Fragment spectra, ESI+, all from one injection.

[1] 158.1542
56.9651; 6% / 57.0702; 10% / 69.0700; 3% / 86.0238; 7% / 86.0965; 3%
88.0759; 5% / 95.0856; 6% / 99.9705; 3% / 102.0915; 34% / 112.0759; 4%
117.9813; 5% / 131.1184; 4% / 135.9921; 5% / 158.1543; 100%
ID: Ion formula C9H20NO+; adduct and structure open. (p = 0.94). Retention 1635 s. CE 53.
Peaks:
- 158.1543 = precursor
- 102.0915 = C5H12NO+ (C4H8 lost)
- 95.0856 = C7H11+ (C2H9NO lost)
- 88.0759 = C4H10NO+ (C5H10 lost)
- 86.0965 = C5H12N+ (C4H8O lost)
- 69.0700 = C5H9+ (C4H11NO lost)
- 57.0702 = C4H9+ (C5H11NO lost)

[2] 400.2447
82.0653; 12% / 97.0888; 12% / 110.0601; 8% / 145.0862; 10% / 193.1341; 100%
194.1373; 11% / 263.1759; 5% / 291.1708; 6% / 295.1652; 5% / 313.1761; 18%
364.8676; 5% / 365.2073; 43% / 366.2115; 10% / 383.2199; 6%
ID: C19H34N3O6+; most likely C19H30N2O6 as [M+NH4]+. No structure assigned. (p = 0.85). Retention 1637 s. CE 53.
Peaks:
- 365.2073 = C19H29N2O5+ (H2O + NH3 lost)
- 313.1761 = C15H25N2O5+ (C4H9NO lost)
- 295.1652 = C15H23N2O4+ (C4H11NO2 lost)
- 291.1708 = C16H23N2O3+ (C3H11NO3 lost)
- 263.1759 = C15H23N2O2+ (C4H11NO4 lost)
- 193.1341 = C11H17N2O+
- 145.0862 = C7H13O3+
- 110.0601 = C6H8NO+
- 82.0653 = C5H8N+

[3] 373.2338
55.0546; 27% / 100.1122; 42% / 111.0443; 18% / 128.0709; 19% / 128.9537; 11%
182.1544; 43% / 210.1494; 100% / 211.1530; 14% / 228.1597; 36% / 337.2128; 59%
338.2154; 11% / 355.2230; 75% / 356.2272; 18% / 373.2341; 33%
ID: C18H33N2O6+; most likely C18H32N2O6 as [M+H]+. No structure assigned. (p = 0.98). Retention 1612 s. CE 53.
Chance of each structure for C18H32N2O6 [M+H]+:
- 0.61 O=C(O)CCCCC(=O)NCCCCCCNC(=O)CCCCC(=O)O
- 0.39 none of these
Peaks:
- 373.2341 = precursor
- 355.2230 = C18H31N2O5+ (H2O lost)
- 337.2128 = C18H29N2O4+ (2 H2O lost)
- 228.1597 = C12H22NO3+ (C6H11NO3 lost)
- 210.1494 = C12H20NO2+ (C6H13NO4 lost)
- 182.1544 = C11H20NO+ (C7H13NO5 lost)
- 128.0709 = C6H10NO2+
- 111.0443 = C6H7O2+
- 100.1122 = C6H14N+
- 55.0546 = C4H7+

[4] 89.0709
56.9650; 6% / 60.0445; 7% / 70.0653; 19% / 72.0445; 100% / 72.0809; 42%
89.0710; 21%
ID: C3H9N2O+; most likely C3H8N2O as [M+H]+. No structure assigned. (p = 1.00). Retention 1596 s. CE 53.
Chance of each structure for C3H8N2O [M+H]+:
- 0.20 beta-alaninamide, NCCC(N)=O
- 0.80 none of these
Peaks:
- 89.0710 = precursor
- 72.0445 = C3H6NO+ (NH3 lost)
- 60.0445 = C2H6NO+ (CH3N lost)

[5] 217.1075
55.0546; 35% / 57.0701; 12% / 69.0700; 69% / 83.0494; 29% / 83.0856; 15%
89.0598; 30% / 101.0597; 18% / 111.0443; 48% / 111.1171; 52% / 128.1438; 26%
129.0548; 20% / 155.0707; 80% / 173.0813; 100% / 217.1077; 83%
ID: Ion formula C10H17O5+; adduct and structure open. (p = 0.93). Retention 1639 s. CE 53.
Peaks:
- 217.1077 = precursor
- 173.0813 = C8H13O4+ (C2H4O lost)
- 155.0707 = C8H11O3+ (C2H6O2 lost)
- 129.0548 = C6H9O3+ (C4H8O2 lost)
- 111.1171 = C8H15+ (C2H2O5 lost)
- 111.0443 = C6H7O2+ (C4H10O3 lost)
- 101.0597 = C5H9O2+ (C5H8O3 lost)
- 89.0598 = C4H9O2+ (C6H8O3 lost)
- 83.0856 = C6H11+ (C4H6O5 lost)
- 83.0494 = C5H7O+ (C5H10O4 lost)
- 69.0700 = C5H9+ (C5H8O5 lost)
- 57.0701 = C4H9+ (C6H8O5 lost)
- 55.0546 = C4H7+ (C6H10O5 lost)

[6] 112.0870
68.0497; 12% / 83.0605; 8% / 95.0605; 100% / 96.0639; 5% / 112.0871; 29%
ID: Level 2: Histamine | C5H9N3 | [M+H]+ | NCCc1c[nH]cn1. Compound class: Organonitrogen compounds. Retention 1621 s. CE 53.
Peaks:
- 112.0871 = precursor
- 95.0605 = C5H7N2+ (NH3 lost)
- 83.0605 = C4H7N2+ (CH3N lost)
- 68.0497 = C4H6N+ (CH4N2 lost)

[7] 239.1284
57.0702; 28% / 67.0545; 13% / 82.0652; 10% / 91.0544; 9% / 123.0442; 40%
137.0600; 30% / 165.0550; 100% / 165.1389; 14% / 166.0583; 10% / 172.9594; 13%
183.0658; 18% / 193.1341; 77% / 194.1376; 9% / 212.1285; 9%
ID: C13H19O4+; most likely C13H18O4 as [M+H]+. No structure assigned. (p = 0.96). Retention 1614 s. CE 53.
Peaks:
- 183.0658 = C9H11O4+ (C4H8 lost)
- 165.0550 = C9H9O3+ (C4H10O lost)
- 137.0600 = C8H9O2+ (C5H10O2 lost)
- 123.0442 = C7H7O2+ (C6H12O2 lost)
- 91.0544 = C7H7+ (C6H12O4 lost)
- 67.0545 = C5H7+ (C8H12O4 lost)
- 57.0702 = C4H9+ (C9H10O4 lost)

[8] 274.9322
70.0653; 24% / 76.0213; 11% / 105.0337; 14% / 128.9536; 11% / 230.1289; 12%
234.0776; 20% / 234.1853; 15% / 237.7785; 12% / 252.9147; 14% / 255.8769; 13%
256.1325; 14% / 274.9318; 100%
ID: Unassigned. Retention 1626 s. CE 53.

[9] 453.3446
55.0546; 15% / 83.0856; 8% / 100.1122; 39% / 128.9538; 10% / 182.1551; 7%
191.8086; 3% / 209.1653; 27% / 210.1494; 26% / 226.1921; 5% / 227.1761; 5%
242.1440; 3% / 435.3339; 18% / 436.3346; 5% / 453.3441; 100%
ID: Ion formula C24H45N4O4+; adduct and structure open. Class: Lactams. (p = 0.99). Retention 1609 s. CE 53.
Peaks:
- 453.3441 = precursor
- 435.3339 = C24H43N4O3+ (H2O lost)
- 227.1761 = C12H23N2O2+
- 226.1921 = C12H24N3O+
- 210.1494 = C12H20NO2+
- 209.1653 = C12H21N2O+
- 182.1551 = C11H20NO+
- 100.1122 = C6H14N+
- 83.0856 = C6H11+
- 55.0546 = C4H7+

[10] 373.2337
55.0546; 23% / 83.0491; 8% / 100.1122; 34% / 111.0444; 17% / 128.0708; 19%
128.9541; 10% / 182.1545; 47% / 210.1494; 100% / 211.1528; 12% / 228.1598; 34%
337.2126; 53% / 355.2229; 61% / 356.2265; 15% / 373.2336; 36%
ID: C18H33N2O6+; most likely C18H32N2O6 as [M+H]+. No structure assigned. (p = 0.98). Retention 1598 s. CE 53.
Chance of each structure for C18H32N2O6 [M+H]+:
- 0.62 O=C(O)CCCCC(=O)NCCCCCCNC(=O)CCCCC(=O)O
- 0.38 none of these
Peaks:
- 373.2336 = precursor
- 355.2229 = C18H31N2O5+ (H2O lost)
- 337.2126 = C18H29N2O4+ (2 H2O lost)
- 228.1598 = C12H22NO3+ (C6H11NO3 lost)
- 210.1494 = C12H20NO2+ (C6H13NO4 lost)
- 182.1545 = C11H20NO+ (C7H13NO5 lost)
- 128.0708 = C6H10NO2+
- 111.0444 = C6H7O2+
- 100.1122 = C6H14N+
- 83.0491 = C5H7O+
- 55.0546 = C4H7+

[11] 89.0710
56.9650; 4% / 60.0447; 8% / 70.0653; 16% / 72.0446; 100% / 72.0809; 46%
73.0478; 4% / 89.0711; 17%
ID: C3H9N2O+; most likely C3H8N2O as [M+H]+. No structure assigned. (p = 1.00). Retention 1619 s. CE 53.
Chance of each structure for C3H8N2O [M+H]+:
- 0.20 beta-alaninamide, NCCC(N)=O
- 0.80 none of these
Peaks:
- 89.0711 = precursor
- 72.0446 = C3H6NO+ (NH3 lost)
- 60.0447 = C2H6NO+ (CH3N lost)

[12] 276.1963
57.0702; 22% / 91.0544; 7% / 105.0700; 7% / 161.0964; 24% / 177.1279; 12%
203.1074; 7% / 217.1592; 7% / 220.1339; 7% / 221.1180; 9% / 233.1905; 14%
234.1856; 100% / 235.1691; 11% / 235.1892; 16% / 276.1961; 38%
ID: Ion formula C17H26NO2+; adduct and structure open. (p = 0.93). Retention 1629 s. CE 53.
Peaks:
- 276.1961 = precursor
- 235.1691 = C15H23O2+ (C2H3N lost)
- 234.1856 = C15H24NO+ (C2H2O lost)
- 233.1905 = C16H25O+ (HNCO lost)
- 220.1339 = C13H18NO2+ (C4H8 lost)
- 217.1592 = C15H21O+ (C2H5NO lost)
- 203.1074 = C13H15O2+ (C4H11N lost)
- 177.1279 = C12H17O+ (C5H9NO lost)
- 161.0964 = C11H13O+ (C6H13NO lost)
- 105.0700 = C8H9+ (C9H17NO2 lost)
- 91.0544 = C7H7+ (C10H19NO2 lost)
- 57.0702 = C4H9+

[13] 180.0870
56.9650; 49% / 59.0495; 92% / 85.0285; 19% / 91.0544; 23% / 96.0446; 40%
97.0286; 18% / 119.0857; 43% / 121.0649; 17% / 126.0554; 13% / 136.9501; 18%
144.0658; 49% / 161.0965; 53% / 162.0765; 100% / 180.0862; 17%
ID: C6H14NO5+; most likely C6H13NO5 as [M+H]+. No structure assigned. (p = 0.98). Retention 1591 s. CE 53.
Peaks:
- 180.0862 = precursor
- 162.0765 = C6H12NO4+ (H2O lost)
- 144.0658 = C6H10NO3+ (2 H2O lost)
- 126.0554 = C6H8NO2+ (3 H2O lost)
- 97.0286 = C5H5O2+ (CH9NO3 lost)
- 96.0446 = C5H6NO+ (CH8O4 lost)
- 85.0285 = C4H5O2+ (C2H9NO3 lost)
- 59.0495 = C3H7O+ (C3H7NO4 lost)

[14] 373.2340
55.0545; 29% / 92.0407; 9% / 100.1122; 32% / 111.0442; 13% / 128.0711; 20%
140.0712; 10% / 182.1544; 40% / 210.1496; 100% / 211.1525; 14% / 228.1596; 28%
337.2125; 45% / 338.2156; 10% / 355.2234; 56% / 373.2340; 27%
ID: C18H33N2O6+; most likely C18H32N2O6 as [M+H]+. No structure assigned. (p = 0.98). Retention 1626 s. CE 53.
Chance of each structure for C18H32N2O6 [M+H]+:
- 0.62 O=C(O)CCCCC(=O)NCCCCCCNC(=O)CCCCC(=O)O
- 0.38 none of these
Peaks:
- 373.2340 = precursor
- 355.2234 = C18H31N2O5+ (H2O lost)
- 337.2125 = C18H29N2O4+ (2 H2O lost)
- 228.1596 = C12H22NO3+ (C6H11NO3 lost)
- 210.1496 = C12H20NO2+ (C6H13NO4 lost)
- 182.1544 = C11H20NO+ (C7H13NO5 lost)
- 140.0712 = C7H10NO2+
- 128.0711 = C6H10NO2+
- 111.0442 = C6H7O2+
- 100.1122 = C6H14N+
- 55.0545 = C4H7+

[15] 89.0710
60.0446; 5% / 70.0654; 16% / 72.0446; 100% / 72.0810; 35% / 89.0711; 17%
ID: C3H9N2O+; most likely C3H8N2O as [M+H]+. No structure assigned. (p = 1.00). Retention 1641 s. CE 53.
Chance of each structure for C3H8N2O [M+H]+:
- 0.20 beta-alaninamide, NCCC(N)=O
- 0.80 none of these
Peaks:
- 89.0711 = precursor
- 72.0446 = C3H6NO+ (NH3 lost)
- 60.0446 = C2H6NO+ (CH3N lost)

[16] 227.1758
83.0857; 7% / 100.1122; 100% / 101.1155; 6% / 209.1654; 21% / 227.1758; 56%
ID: Ion formula C12H23N2O2+; adduct and structure open. (p = 1.00). Retention 1635 s. CE 53.
Peaks:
- 227.1758 = precursor
- 209.1654 = C12H21N2O+ (H2O lost)
- 100.1122 = C6H14N+ (C6H9NO2 lost)
- 83.0857 = C6H11+ (C6H12N2O2 lost)

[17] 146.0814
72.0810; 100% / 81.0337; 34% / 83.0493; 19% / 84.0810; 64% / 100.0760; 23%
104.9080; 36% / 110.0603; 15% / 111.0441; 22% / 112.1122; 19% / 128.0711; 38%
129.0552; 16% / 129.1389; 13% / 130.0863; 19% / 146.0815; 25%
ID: Best ion formula, uncertain: C6H12NO3+. (p = 0.81). Retention 1602 s. CE 53.
Peaks:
- 146.0815 = precursor
- 129.0552 = C6H9O3+ (NH3 lost)
- 128.0711 = C6H10NO2+ (H2O lost)
- 111.0441 = C6H7O2+ (H2O + NH3 lost)
- 110.0603 = C6H8NO+ (2 H2O lost)
- 100.0760 = C5H10NO+ (CH2O2 lost)
- 84.0810 = C5H10N+ (CH2O3 lost)
- 83.0493 = C5H7O+ (CH5NO2 lost)
- 81.0337 = C5H5O+ (CH7NO2 lost)
- 72.0810 = C4H10N+ (C2H2O3 lost)

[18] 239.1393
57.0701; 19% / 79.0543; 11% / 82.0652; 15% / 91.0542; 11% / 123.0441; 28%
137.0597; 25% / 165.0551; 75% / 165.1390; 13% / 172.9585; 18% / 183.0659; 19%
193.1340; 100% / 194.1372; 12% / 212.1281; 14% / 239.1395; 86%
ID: Ion formula C12H19N2O3+; adduct and structure open. (p = 0.99). Retention 1597 s. CE 53.
Peaks:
- 239.1395 = precursor
- 212.1281 = C11H18NO3+ (HCN lost)
- 193.1340 = C11H17N2O+ (CH2O2 lost)
- 165.1390 = C10H17N2+ (C2H2O3 lost)
- 165.0551 = C9H9O3+ (C3H10N2 lost)
- 137.0597 = C8H9O2+ (C4H10N2O lost)
- 123.0441 = C7H7O2+ (C5H12N2O lost)
- 91.0542 = C7H7+ (C5H12N2O3 lost)
- 82.0652 = C5H8N+ (C7H11NO3 lost)
- 79.0543 = C6H7+ (C6H12N2O3 lost)
- 57.0701 = C4H9+ (C8H10N2O3 lost)

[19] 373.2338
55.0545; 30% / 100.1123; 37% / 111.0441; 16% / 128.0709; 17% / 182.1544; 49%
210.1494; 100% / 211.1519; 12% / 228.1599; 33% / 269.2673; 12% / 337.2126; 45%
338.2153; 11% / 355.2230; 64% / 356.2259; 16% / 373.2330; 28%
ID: C18H33N2O6+; most likely C18H32N2O6 as [M+H]+. No structure assigned. (p = 0.98). Retention 1640 s. CE 53.
Chance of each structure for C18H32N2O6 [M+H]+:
- 0.61 O=C(O)CCCCC(=O)NCCCCCCNC(=O)CCCCC(=O)O
- 0.39 none of these
Peaks:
- 373.2330 = precursor
- 355.2230 = C18H31N2O5+ (H2O lost)
- 337.2126 = C18H29N2O4+ (2 H2O lost)
- 228.1599 = C12H22NO3+ (C6H11NO3 lost)
- 210.1494 = C12H20NO2+ (C6H13NO4 lost)
- 182.1544 = C11H20NO+ (C7H13NO5 lost)
- 128.0709 = C6H10NO2+
- 111.0441 = C6H7O2+
- 100.1123 = C6H14N+
- 55.0545 = C4H7+

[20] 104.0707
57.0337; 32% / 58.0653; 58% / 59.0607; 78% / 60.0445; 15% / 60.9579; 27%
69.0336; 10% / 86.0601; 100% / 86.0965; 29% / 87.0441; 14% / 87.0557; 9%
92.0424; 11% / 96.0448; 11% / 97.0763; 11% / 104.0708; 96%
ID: C4H10NO2+; most likely C4H9NO2 as [M+H]+. No structure assigned. (p = 0.93). Retention 1604 s. CE 53.
Peaks:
- 104.0708 = precursor
- 87.0441 = C4H7O2+ (NH3 lost)
- 86.0601 = C4H8NO+ (H2O lost)
- 69.0336 = C4H5O+ (H2O + NH3 lost)
- 60.0445 = C2H6NO+ (C2H4O lost)
- 58.0653 = C3H8N+ (CH2O2 lost)
- 57.0337 = C3H5O+ (CH5NO lost)

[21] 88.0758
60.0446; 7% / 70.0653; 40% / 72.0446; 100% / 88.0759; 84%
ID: Best ion formula, uncertain: C4H10NO+. Possibly formed in the source. (p = 0.66). Retention 1632 s. CE 53.
Peaks:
- 88.0759 = precursor
- 72.0446 = C3H6NO+ (CH4 lost)
- 70.0653 = C4H8N+ (H2O lost)
- 60.0446 = C2H6NO+ (C2H4 lost)

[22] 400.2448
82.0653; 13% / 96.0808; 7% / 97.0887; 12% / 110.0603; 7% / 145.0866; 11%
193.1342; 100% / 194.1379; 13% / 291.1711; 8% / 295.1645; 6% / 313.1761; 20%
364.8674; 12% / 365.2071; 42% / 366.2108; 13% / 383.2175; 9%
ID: C19H34N3O6+; most likely C19H30N2O6 as [M+NH4]+. No structure assigned. (p = 0.84). Retention 1633 s. CE 53.
Peaks:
- 383.2175 = C19H31N2O6+ (NH3 lost)
- 365.2071 = C19H29N2O5+ (H2O + NH3 lost)
- 313.1761 = C15H25N2O5+ (C4H9NO lost)
- 291.1711 = C16H23N2O3+ (C3H11NO3 lost)
- 193.1342 = C11H17N2O+
- 145.0866 = C7H13O3+
- 110.0603 = C6H8NO+
- 96.0808 = C6H10N+
- 82.0653 = C5H8N+

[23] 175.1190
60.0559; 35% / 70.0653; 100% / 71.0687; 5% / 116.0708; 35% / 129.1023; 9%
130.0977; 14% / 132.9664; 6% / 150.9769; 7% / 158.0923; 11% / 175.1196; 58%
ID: Neutral formula C6H14N4O2 ([M+H]+); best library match Arginine, SMILES N=C(N)NCCCC(N)C(=O)O. (Carboxylic acids and derivatives). Retention 1594 s. CE 53.
Peaks:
- 175.1196 = precursor
- 158.0923 = C6H12N3O2+ (NH3 lost)
- 130.0977 = C5H12N3O+ (CH3NO lost)
- 116.0708 = C5H10NO2+ (CH5N3 lost)
- 70.0653 = C4H8N+ (C2H7N3O2 lost)

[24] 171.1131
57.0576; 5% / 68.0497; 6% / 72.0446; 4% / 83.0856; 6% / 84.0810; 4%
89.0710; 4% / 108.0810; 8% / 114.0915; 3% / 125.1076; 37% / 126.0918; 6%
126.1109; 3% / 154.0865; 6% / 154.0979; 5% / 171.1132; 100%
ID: C8H15N2O2+; most likely C8H14N2O2 as [M+H]+. No structure assigned. Class: Carboxylic acids and derivatives. (p = 0.88). Retention 1628 s. CE 53.
Peaks:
- 171.1132 = precursor
- 154.0865 = C8H12NO2+ (NH3 lost)
- 126.0918 = C7H12NO+ (CH3NO lost)
- 125.1076 = C7H13N2+ (CH2O2 lost)
- 114.0915 = C6H12NO+ (C2H3NO lost)
- 108.0810 = C7H10N+ (CH5NO2 lost)
- 89.0710 = C3H9N2O+ (C5H6O lost)
- 84.0810 = C5H10N+ (C3H5NO2 lost)
- 83.0856 = C6H11+ (C2H4N2O2 lost)
- 72.0446 = C3H6NO+ (C5H9NO lost)
- 68.0497 = C4H6N+ (C4H9NO2 lost)

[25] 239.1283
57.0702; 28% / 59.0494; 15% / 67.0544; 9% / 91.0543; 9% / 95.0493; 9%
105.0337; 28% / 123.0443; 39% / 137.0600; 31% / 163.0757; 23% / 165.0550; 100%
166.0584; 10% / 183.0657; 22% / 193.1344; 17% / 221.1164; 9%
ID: C13H19O4+; most likely C13H18O4 as [M+H]+. No structure assigned. (p = 0.95). Retention 1629 s. CE 53.
Peaks:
- 183.0657 = C9H11O4+ (C4H8 lost)
- 165.0550 = C9H9O3+ (C4H10O lost)
- 163.0757 = C10H11O2+ (C3H8O2 lost)
- 137.0600 = C8H9O2+ (C5H10O2 lost)
- 123.0443 = C7H7O2+ (C6H12O2 lost)
- 105.0337 = C7H5O+ (C6H14O3 lost)
- 95.0493 = C6H7O+ (C7H12O3 lost)
- 91.0543 = C7H7+ (C6H12O4 lost)
- 67.0544 = C5H7+ (C8H12O4 lost)
- 59.0494 = C3H7O+ (C10H12O3 lost)
- 57.0702 = C4H9+ (C9H10O4 lost)

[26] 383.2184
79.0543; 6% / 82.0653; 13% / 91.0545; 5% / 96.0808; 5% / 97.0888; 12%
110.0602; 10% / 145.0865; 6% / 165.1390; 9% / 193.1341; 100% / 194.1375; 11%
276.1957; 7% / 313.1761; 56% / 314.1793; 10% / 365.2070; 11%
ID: Best ion formula, uncertain: C19H31N2O6+. This ion alone may not settle the call. (p = 0.81). Retention 1640 s. CE 53.
Peaks:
- 365.2070 = C19H29N2O5+ (H2O lost)
- 313.1761 = C15H25N2O5+ (C4H6O lost)
- 276.1957 = C17H26NO2+ (C2H5NO4 lost)
- 193.1341 = C11H17N2O+ (C8H14O5 lost)
- 165.1390 = C10H17N2+
- 145.0865 = C7H13O3+
- 110.0602 = C6H8NO+
- 96.0808 = C6H10N+
- 91.0545 = C7H7+
- 82.0653 = C5H8N+
- 79.0543 = C6H7+

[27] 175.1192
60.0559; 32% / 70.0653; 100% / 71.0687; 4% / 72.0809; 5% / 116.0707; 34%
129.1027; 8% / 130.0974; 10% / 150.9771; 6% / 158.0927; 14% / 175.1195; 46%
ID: Level 2: Arginine | C6H14N4O2 | [M+H]+ | N=C(N)NCCCC(N)C(=O)O. Belongs to Carboxylic acids and derivatives. Retention 1616 s. CE 53.
Peaks:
- 175.1195 = precursor
- 158.0927 = C6H12N3O2+ (NH3 lost)
- 130.0974 = C5H12N3O+ (CH3NO lost)
- 116.0707 = C5H10NO2+ (CH5N3 lost)
- 72.0809 = C4H10N+ (C2H5N3O2 lost)
- 70.0653 = C4H8N+ (C2H7N3O2 lost)

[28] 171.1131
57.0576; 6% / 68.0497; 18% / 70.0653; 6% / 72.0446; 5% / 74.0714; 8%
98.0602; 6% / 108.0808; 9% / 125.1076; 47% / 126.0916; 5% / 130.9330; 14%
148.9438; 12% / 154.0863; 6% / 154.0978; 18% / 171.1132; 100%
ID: Ion formula C8H15N2O2+; adduct and structure open. Class: Carboxylic acids and derivatives. (p = 0.99). Retention 1597 s. CE 53.
Peaks:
- 171.1132 = precursor
- 154.0863 = C8H12NO2+ (NH3 lost)
- 126.0916 = C7H12NO+ (CH3NO lost)
- 125.1076 = C7H13N2+ (CH2O2 lost)
- 108.0808 = C7H10N+ (CH5NO2 lost)
- 98.0602 = C5H8NO+ (C3H7NO lost)
- 72.0446 = C3H6NO+ (C5H9NO lost)
- 70.0653 = C4H8N+ (C4H7NO2 lost)
- 68.0497 = C4H6N+ (C4H9NO2 lost)

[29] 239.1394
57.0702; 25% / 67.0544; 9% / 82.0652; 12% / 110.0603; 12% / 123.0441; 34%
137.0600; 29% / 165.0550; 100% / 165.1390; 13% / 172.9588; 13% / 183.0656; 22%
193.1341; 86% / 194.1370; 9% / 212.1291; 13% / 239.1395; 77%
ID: Ion formula C12H19N2O3+; adduct and structure open. (p = 0.98). Retention 1611 s. CE 53.
Peaks:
- 239.1395 = precursor
- 212.1291 = C11H18NO3+ (HCN lost)
- 193.1341 = C11H17N2O+ (CH2O2 lost)
- 165.1390 = C10H17N2+ (C2H2O3 lost)
- 165.0550 = C9H9O3+ (C3H10N2 lost)
- 137.0600 = C8H9O2+ (C4H10N2O lost)
- 123.0441 = C7H7O2+ (C5H12N2O lost)
- 110.0603 = C6H8NO+ (C6H11NO2 lost)
- 82.0652 = C5H8N+ (C7H11NO3 lost)
- 67.0544 = C5H7+ (C7H12N2O3 lost)
- 57.0702 = C4H9+ (C8H10N2O3 lost)

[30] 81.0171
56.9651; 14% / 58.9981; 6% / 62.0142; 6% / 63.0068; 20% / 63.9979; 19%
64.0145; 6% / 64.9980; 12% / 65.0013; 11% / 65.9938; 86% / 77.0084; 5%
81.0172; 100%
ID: No confident match or formula. Retention 1614 s. CE 53.

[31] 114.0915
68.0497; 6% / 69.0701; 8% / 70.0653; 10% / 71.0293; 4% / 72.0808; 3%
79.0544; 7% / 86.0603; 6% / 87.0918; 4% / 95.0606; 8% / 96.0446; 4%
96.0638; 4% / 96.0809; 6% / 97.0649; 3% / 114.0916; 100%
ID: Ion formula C6H12NO+; adduct and structure open. (p = 1.00). Retention 1639 s. CE 53.
Chance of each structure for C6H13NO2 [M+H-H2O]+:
- 0.30 Aminocaproic acid, NCCCCCC(=O)O
- 0.04 5-amino-3-methylpentanoic acid, CC(CCN)CC(=O)O
- 0.03 5-aminohexanoic acid, CC(N)CCCC(=O)O
- 0.63 none of these
Peaks:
- 114.0916 = precursor
- 97.0649 = C6H9O+ (NH3 lost)
- 96.0809 = C6H10N+ (H2O lost)
- 86.0603 = C4H8NO+ (C2H4 lost)
- 79.0544 = C6H7+ (H2O + NH3 lost)
- 72.0808 = C4H10N+ (C2H2O lost)
- 70.0653 = C4H8N+ (C2H4O lost)
- 69.0701 = C5H9+ (CH3NO lost)
- 68.0497 = C4H6N+ (C2H6O lost)

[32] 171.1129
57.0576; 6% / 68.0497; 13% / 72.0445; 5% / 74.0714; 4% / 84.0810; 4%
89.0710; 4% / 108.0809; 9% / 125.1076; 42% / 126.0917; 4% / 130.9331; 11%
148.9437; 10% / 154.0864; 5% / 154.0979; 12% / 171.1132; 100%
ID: Ion formula C8H15N2O2+; adduct and structure open. Class: Carboxylic acids and derivatives. (p = 0.99). Retention 1607 s. CE 53.
Peaks:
- 171.1132 = precursor
- 154.0864 = C8H12NO2+ (NH3 lost)
- 126.0917 = C7H12NO+ (CH3NO lost)
- 125.1076 = C7H13N2+ (CH2O2 lost)
- 108.0809 = C7H10N+ (CH5NO2 lost)
- 89.0710 = C3H9N2O+ (C5H6O lost)
- 84.0810 = C5H10N+ (C3H5NO2 lost)
- 72.0445 = C3H6NO+ (C5H9NO lost)
- 68.0497 = C4H6N+ (C4H9NO2 lost)

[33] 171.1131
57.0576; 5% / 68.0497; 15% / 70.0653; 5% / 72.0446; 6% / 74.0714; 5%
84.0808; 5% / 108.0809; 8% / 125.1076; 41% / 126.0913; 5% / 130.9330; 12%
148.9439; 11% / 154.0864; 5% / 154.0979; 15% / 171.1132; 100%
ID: Ion formula C8H15N2O2+; adduct and structure open. Class: Carboxylic acids and derivatives. (p = 0.99). Retention 1619 s. CE 53.
Peaks:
- 171.1132 = precursor
- 154.0864 = C8H12NO2+ (NH3 lost)
- 126.0913 = C7H12NO+ (CH3NO lost)
- 125.1076 = C7H13N2+ (CH2O2 lost)
- 108.0809 = C7H10N+ (CH5NO2 lost)
- 84.0808 = C5H10N+ (C3H5NO2 lost)
- 72.0446 = C3H6NO+ (C5H9NO lost)
- 70.0653 = C4H8N+ (C4H7NO2 lost)
- 68.0497 = C4H6N+ (C4H9NO2 lost)

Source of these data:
Source given for the study: Mus musculus
MS platform: Thermo Q Exactive Orbitrap
Sample: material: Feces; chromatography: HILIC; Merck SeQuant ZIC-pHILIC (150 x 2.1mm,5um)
Project: Human to mouse microbiota transfer model demonstrates disease-modifying effects of the short-chain fatty acid biotherapy modified microbiota
